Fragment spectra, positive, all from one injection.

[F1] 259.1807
259.180   999 (precursor)
160.076   605 (C10H10NO+ (loss of C6H13N))
200.071   146
100.112   67 (C6H14N+ (loss of C10H9NO))
242.118   66
132.081   58 (C9H10N+ (loss of C7H13NO))
132.044   35 (C8H6NO+ (loss of C8H17N))
84.081   34 (C5H10N+ (loss of C11H13NO))
183.113   34
114.127   27 (C7H16N+ (loss of C9H7NO))
ID: Ion C16H23N2O+, likely [M+H]+ of C16H22N2O; structure open. Elutes at 3.4 min.

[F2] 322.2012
322.201   999 (precursor)
304.191   180 (C18H26NO3+ (loss of H2O))
276.196   157 (C17H26NO2+ (loss of CH2O2))
260.201   74 (C17H26NO+ (loss of CH2O3))
220.133   34 (C13H18NO2+ (loss of C5H10O2))
286.181   24 (C18H24NO2+ (loss of 2 H2O))
258.186   20 (C17H24NO+ (loss of CH2O2 + H2O))
178.122   17 (C11H16NO+ (loss of C7H12O3))
121.065   13 (C8H9O+)
122.060   13 (C7H8NO+)
ID: Ion C18H28NO4+, likely [M+H]+ of C18H27NO4; structure open. Elutes at 3.4 min.

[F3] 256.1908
128.071   999 (C6H10NO2+ (loss of C8H16O))
256.191   767 (precursor)
196.169   669 (C12H22NO+ (loss of C2H4O2))
144.065   293 (C6H10NO3+ (loss of C8H16))
84.081   244 (C5H10N+ (loss of C9H16O3))
178.159   233 (C12H20N+ (loss of C2H6O3))
84.044   86 (C4H6NO+ (loss of C10H20O2))
238.181   86 (C14H24NO2+ (loss of H2O))
146.060   73
88.039   72 (C3H6NO2+ (loss of C11H20O))
ID: Ion formula C14H26NO3+; adduct and structure open. Elutes at 3.5 min.

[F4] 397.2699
397.270   999 (precursor)
379.259   617 (C21H35N2O4+ (loss of H2O))
361.249   277 (C21H33N2O3+ (loss of 2 H2O))
69.045   75 (C3H5N2+)
177.139   65 (C11H17N2+)
343.238   52 (C21H31N2O2+ (loss of 3 H2O))
223.144   44 (C12H19N2O2+ (loss of C9H18O3))
137.060   29 (C8H9O2+)
205.133   18
70.065   18
ID: Ion formula C21H37N2O5+; adduct and structure open. Elutes at 3.5 min.

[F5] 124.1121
124.112   999 (precursor)
79.054   274 (C6H7+ (loss of C2H7N))
107.085   165 (C8H11+ (loss of NH3))
82.065   92 (C5H8N+ (loss of C3H6))
67.055   84 (C5H7+ (loss of C3H7N))
81.070   74 (C6H9+ (loss of C2H5N))
58.066   48 (C3H8N+ (loss of C5H6))
83.086   35 (C6H11+ (loss of C2H3N))
55.055   28 (C4H7+ (loss of C4H7N))
96.081   26 (C6H10N+ (loss of C2H4))
ID: Ion formula C8H14N+; adduct and structure open. Elutes at 3.5 min.

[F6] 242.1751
224.165   999 (C13H22NO2+ (loss of H2O))
242.175   542 (precursor)
72.081   399 (C4H10N+ (loss of C9H14O3))
121.065   250 (C8H9O+ (loss of C5H15NO2))
98.060   223 (C5H8NO+ (loss of C8H16O2))
122.096   167 (C8H12N+ (loss of C5H12O3))
105.070   124 (C8H9+ (loss of C5H15NO3))
125.096   85 (C8H13O+ (loss of C5H11NO2))
97.101   61 (C7H13+ (loss of C6H11NO3))
107.086   45 (C8H11+ (loss of C5H13NO3))
ID: Ion C13H24NO3+, likely [M+H]+ of C13H23NO3; structure open. Elutes at 3.5 min.
Ranked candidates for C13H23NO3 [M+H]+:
- 0.20 O=C(O)CCCCCCCC(=O)N1CCCC1 (in silico)
- 0.80 something else

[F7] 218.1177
218.118   999 (precursor)
112.076   131 (C6H10NO+ (loss of C7H6O))
100.076   126 (C5H10NO+ (loss of C8H6O))
91.054   65 (C7H7+ (loss of C6H9NO2))
200.107   59 (C13H14NO+ (loss of H2O))
119.049   55 (C8H7O+ (loss of C5H9NO))
84.081   54 (C5H10N+ (loss of C8H6O2))
94.029   52 (C5H4NO+ (loss of C8H12O))
174.091   36 (C11H12NO+ (loss of C2H4O))
172.111   31 (C12H14N+ (loss of CH2O2))
ID: Ion formula C13H16NO2+; adduct and structure open. Elutes at 3.5 min.

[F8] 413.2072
147.044   999 (C9H7O2+)
177.055   998 (C10H9O3+)
267.170   615 (C14H23N2O3+ (loss of C9H6O2))
145.028   269 (C9H5O2+)
250.144   263 (C14H20NO3+ (loss of C9H9NO2))
237.160   250 (C13H21N2O2+ (loss of C10H8O3))
72.081   167 (C4H10N+)
220.133   110 (C13H18NO2+ (loss of C10H11NO3))
137.060   69 (C8H9O2+)
119.049   59 (C8H7O+)
ID: Ion C23H29N2O5+, likely [M+H]+ of C23H28N2O5; structure open. Class: Cinnamic acids and derivatives. Elutes at 3.6 min.
Ranked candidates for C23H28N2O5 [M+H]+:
- 0.16 COc1cc(C=CC(=O)NCCCCNC(=O)CCc2ccc(O)cc2)ccc1O (in silico)
- 0.84 something else

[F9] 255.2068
255.207   999 (precursor)
237.196   568 (C14H25N2O+ (loss of H2O))
207.186   248 (C13H23N2+ (loss of CH4O2))
193.170   167 (C12H21N2+ (loss of C2H6O2))
105.070   154 (C8H9+ (loss of C6H18N2O2))
151.123   52 (C9H15N2+ (loss of C5H12O2))
95.060   17
209.201   16
96.068   15
107.049   13
ID: Tentative composition C14H27N2O2+. Elutes at 3.6 min.

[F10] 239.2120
221.201   999 (C14H25N2+ (loss of H2O))
239.212   759 (precursor)
151.123   170 (C9H15N2+ (loss of C5H12O))
137.107   109 (C8H13N2+ (loss of C6H14O))
85.065   35
ID: Ion C14H27N2O+, likely [M+H]+ of C14H26N2O; structure open. Elutes at 3.6 min.

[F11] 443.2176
177.055   999 (C10H9O3+)
267.170   345 (C14H23N2O3+ (loss of C10H8O3))
145.028   243 (C9H5O2+)
250.144   114 (C14H20NO3+ (loss of C10H11NO3))
72.081   50
137.060   31
443.215   26 (precursor)
293.149   23 (C15H21N2O4+ (loss of C9H10O2))
ID: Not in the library, but it fragments like Diferuloyl putrescine (COc1cc(C=CC(=O)NCCCCNC(=O)C=Cc2ccc(O)c(OC)c2)ccc1O) offset by +2.0157 = +H2. 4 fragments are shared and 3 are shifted. That gives C24H30N2O6 ([M+H]+). Reads as two more hydrogens (a reduced form). The formula is firmer than the structure. Elutes at 3.6 min.

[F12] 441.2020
72.081   999 (C4H10N+)
177.055   782 (C10H9O3+)
151.075   727 (C9H11O2+)
203.070   664 (C12H11O3+)
115.087   635 (C5H11N2O+)
311.091   532 (C18H15O5+ (loss of C6H14N2O))
441.202   432 (precursor)
98.060   410 (C5H8NO+)
285.112   316 (C17H17O4+ (loss of C7H12N2O2))
353.102   299 (C20H17O6+ (loss of C4H12N2))
ID: Ion C24H29N2O6+, likely [M+H]+ of C24H28N2O6; structure open. Elutes at 3.6 min.
Ranked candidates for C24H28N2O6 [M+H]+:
- 0.23 Diferuloyl putrescine, COc1cc(C=CC(=O)NCCCCNC(=O)C=Cc2ccc(O)c(OC)c2)ccc1O
- 0.77 something else

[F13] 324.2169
306.206   999 (C18H28NO3+ (loss of H2O))
288.196   269 (C18H26NO2+ (loss of 2 H2O))
324.216   190 (precursor)
83.086   44 (C6H11+)
121.065   31
168.138   30
175.097   26
278.211   23
111.080   21
260.201   21
ID: Ion C18H30NO4+, likely [M+H]+ of C18H29NO4; structure open. Elutes at 3.7 min.

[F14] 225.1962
225.196   999 (precursor)
207.186   214 (C13H23N2+ (loss of H2O))
108.068   8
169.098   7
207.150   7
84.081   6
ID: Ion C13H25N2O+, likely [M+H]+ of C13H24N2O; structure open. Elutes at 3.7 min.

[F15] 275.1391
188.071   999 (C11H10NO2+ (loss of C4H9NO))
159.092   472 (C10H11N2+ (loss of C5H8O3))
275.137   282 (precursor)
205.097   237 (C11H13N2O2+ (loss of C4H6O))
146.060   184 (C9H8NO+ (loss of C6H11NO2))
151.039   163 (C8H7O3+ (loss of C7H12N2))
133.101   153 (C10H13+ (loss of C5H6N2O3))
229.134   147 (C14H17N2O+ (loss of CH2O2))
105.070   117 (C8H9+ (loss of C7H10N2O3))
147.117   113 (C11H15+ (loss of C4H4N2O3))
ID: Ion C15H19N2O3+, likely [M+H]+ of C15H18N2O3; structure open. Class: Carboxylic acids and derivatives. Elutes at 3.7 min.
Ranked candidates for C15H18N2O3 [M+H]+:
- 0.12 C4:0 N-Acyl Tryptophan, CCCC(=O)NC(Cc1c[nH]c2ccccc12)C(=O)O (in silico)
- 0.05 3-(1H-indol-3-yl)-2-(2-methylpropanamido)propanoic acid, CC(C)C(=O)NC(Cc1c[nH]c2ccccc12)C(=O)O
- 0.83 something else

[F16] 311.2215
293.212   999 (C18H29O3+ (loss of H2O))
151.112   605 (C10H15O+ (loss of C8H16O3))
95.086   554 (C7H11+)
139.112   486 (C9H15O+ (loss of C9H16O3))
71.086   445 (C5H11+)
109.101   444 (C8H13+)
99.081   401 (C6H11O+)
165.128   393 (C11H17O+ (loss of C7H14O3))
293.165   384
67.055   381 (C5H7+)
ID: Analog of FA 18:3;O; mass difference +15.9949, +O. (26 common, 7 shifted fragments) That gives C18H30O4 ([M+H]+). The formula is firmer than the structure. Elutes at 3.8 min.

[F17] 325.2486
325.249   999 (precursor)
307.239   545 (C18H31N2O2+ (loss of H2O))
307.209   265
289.227   251 (C18H29N2O+ (loss of 2 H2O))
176.071   74 (C10H10NO2+ (loss of C8H23NO))
177.139   66 (C11H17N2+ (loss of C7H16O3))
289.199   48
223.144   37 (C12H19N2O2+ (loss of C6H14O))
217.097   34
153.138   23 (C9H17N2+ (loss of C9H16O3))
ID: Ion formula C18H33N2O3+; adduct and structure open. Elutes at 3.8 min.

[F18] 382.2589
382.259   999 (precursor)
290.212   372 (C18H28NO2+ (loss of C3H8O3))
70.065   77 (C4H8N+)
268.191   68 (C15H26NO3+ (loss of C6H10O2))
308.222   53 (C18H30NO3+ (loss of C3H6O2))
196.170   33 (C12H22NO+ (loss of C9H14O4))
121.065   23 (C8H9O+)
248.164   23 (C15H22NO2+ (loss of C6H14O3))
96.081   23 (C6H10N+)
364.247   21
ID: Ion C21H36NO5+, likely [M+H]+ of C21H35NO5; structure open. Elutes at 3.8 min.

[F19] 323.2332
306.206   999 (C18H28NO3+ (loss of NH3))
323.234   909 (precursor)
207.149   799 (C12H19N2O+ (loss of C6H12O2))
225.160   720 (C12H21N2O2+ (loss of C6H10O))
305.223   637 (C18H29N2O2+ (loss of H2O))
224.126   562
105.034   289 (C7H5O+)
210.110   230
140.068   177
288.196   148 (C18H26NO2+ (loss of H2O + NH3))
ID: Ion C18H31N2O3+, likely [M+H]+ of C18H30N2O3; structure open. Elutes at 3.8 min.

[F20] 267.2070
267.207   999 (precursor)
165.139   534 (C10H17N2+ (loss of C5H10O2))
221.201   359 (C14H25N2+ (loss of CH2O2))
125.107   88 (C7H13N2+ (loss of C8H14O2))
121.065   37 (C8H9O+ (loss of C7H18N2O))
249.197   29
124.112   26 (C8H14N+ (loss of C7H13NO2))
147.055   20
72.081   15
249.162   15
ID: Ion C15H27N2O2+, likely [M+H]+ of C15H26N2O2; structure open. Elutes at 3.8 min.

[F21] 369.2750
369.274   999 (precursor)
351.264   444 (C20H35N2O3+ (loss of H2O))
333.254   225 (C20H33N2O2+ (loss of 2 H2O))
109.076   197 (C6H9N2+)
351.087   154
179.154   131 (C11H19N2+ (loss of C9H18O4))
165.139   113 (C10H17N2+)
326.078   86
308.067   47
175.039   37 (C10H7O3+ (loss of C10H30N2O))
ID: Ion formula C20H37N2O4+; adduct and structure open. Elutes at 3.8 min.

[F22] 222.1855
204.175   999 (C14H22N+ (loss of H2O))
222.185   376 (precursor)
135.104   37
152.107   24
148.112   24
177.055   23
72.081   21
ID: Ion C14H24NO+, likely [M+H]+ of C14H23NO; structure open. Class: Pyridines and derivatives. Elutes at 3.9 min.

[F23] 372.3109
60.081   999 (C3H10N+)
58.066   124 (C3H8N+)
372.312   112 (precursor)
99.080   97 (C6H11O+)
125.096   92 (C8H13O+)
189.112   92 (C9H17O4+ (loss of C12H25N))
97.101   79 (C7H13+)
71.086   77 (C5H11+)
354.255   75
158.154   52 (C9H20NO+)
ID: Ion formula C21H42NO4+; adduct and structure open. Elutes at 3.9 min.

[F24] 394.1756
144.044   999 (C9H6NO+)
105.034   705 (C7H5O+)
251.139   705 (C13H19N2O3+ (loss of C9H5NO))
174.091   699 (C11H12NO+)
70.065   516 (C4H8N+)
188.107   346 (C12H14NO+)
130.065   317 (C9H8N+)
237.123   269 (C12H17N2O3+ (loss of C10H7NO))
115.087   106 (C5H11N2O+)
116.071   67 (C5H10NO2+)
ID: Ion C22H24N3O4+, likely [M+H]+ of C22H23N3O4; structure open. Elutes at 4.0 min.
Ranked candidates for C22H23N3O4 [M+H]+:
- 0.12 O=C(Cc1c[nH]c2ccccc12)NC(CCCNC(=O)c1ccccc1)C(=O)O (in silico)
- 0.07 O=C(Cc1c[nH]c2ccccc12)NCCCC(NC(=O)c1ccccc1)C(=O)O (in silico)
- 0.81 something else

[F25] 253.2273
235.217   999 (C15H27N2+ (loss of H2O))
253.228   697 (precursor)
151.123   313 (C9H15N2+ (loss of C6H14O))
152.131   32
108.068   23
ID: Ion C15H29N2O+, likely [M+H]+ of C15H28N2O; structure open. Elutes at 4.0 min.

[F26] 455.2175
177.055   999 (C10H9O3+)
279.170   253 (C15H23N2O3+ (loss of C10H8O3))
145.028   225 (C9H5O2+)
86.097   100 (C5H12N+)
370.274   76
127.050   45 (C5H7N2O2+)
438.336   43
95.085   23
ID: Ion C25H31N2O6+, likely [M+H]+ of C25H30N2O6; structure open. Class: Cinnamic acids and derivatives. Elutes at 4.0 min.
Ranked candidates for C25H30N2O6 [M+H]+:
- 0.21 COc1cc(C=CC(=O)NCCCCCNC(=O)C=Cc2ccc(O)c(OC)c2)ccc1O (in silico)
- 0.79 something else

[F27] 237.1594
219.149   999 (C13H19N2O+ (loss of H2O))
237.161   387 (precursor)
191.154   225 (C12H19N2+ (loss of CH2O2))
109.076   107 (C6H9N2+ (loss of C7H12O2))
121.075   64
135.092   55 (C8H11N2+ (loss of C5H10O2))
219.186   47
149.107   31
122.068   28
121.064   25
ID: Ion C13H21N2O2+, likely [M+H]+ of C13H20N2O2; structure open. Elutes at 4.0 min.

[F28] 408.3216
408.323   999 (precursor)
70.065   851 (C4H8N+)
96.044   796 (C5H6NO+)
112.087   399 (C5H10N3+)
188.107   345 (C12H14NO+)
130.065   292 (C9H8N+)
95.060   287 (C5H7N2+)
251.139   226 (C13H19N2O3+ (loss of C10H23N))
115.087   149 (C5H11N2O+)
113.071   98 (C5H9N2O+)
ID: Tentative composition C23H42N3O3+. Elutes at 4.0 min.

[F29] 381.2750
69.045   999 (C3H5N2+)
381.275   829 (precursor)
363.266   109
147.044   21
144.081   21
ID: Ion C21H37N2O4+, likely [M+H]+ of C21H36N2O4; structure open. Elutes at 4.0 min.

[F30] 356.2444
296.222   999 (C17H30NO3+ (loss of C2H4O2))
338.233   752 (C19H32NO4+ (loss of H2O))
156.138   737 (C9H18NO+)
295.227   689 (C18H31O3+ (loss of CH3NO2))
81.070   533 (C6H9+)
95.086   458 (C7H11+)
130.123   456 (C7H16NO+)
184.133   340 (C10H18NO2+ (loss of C9H16O3))
105.070   296 (C8H9+)
161.132   271 (C12H17+ (loss of C7H17NO5))
ID: Ion formula C19H34NO5+; adduct and structure open. Elutes at 4.0 min.

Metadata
Source given for the study: environmental samples
Acquired on: Q Exactive
Method: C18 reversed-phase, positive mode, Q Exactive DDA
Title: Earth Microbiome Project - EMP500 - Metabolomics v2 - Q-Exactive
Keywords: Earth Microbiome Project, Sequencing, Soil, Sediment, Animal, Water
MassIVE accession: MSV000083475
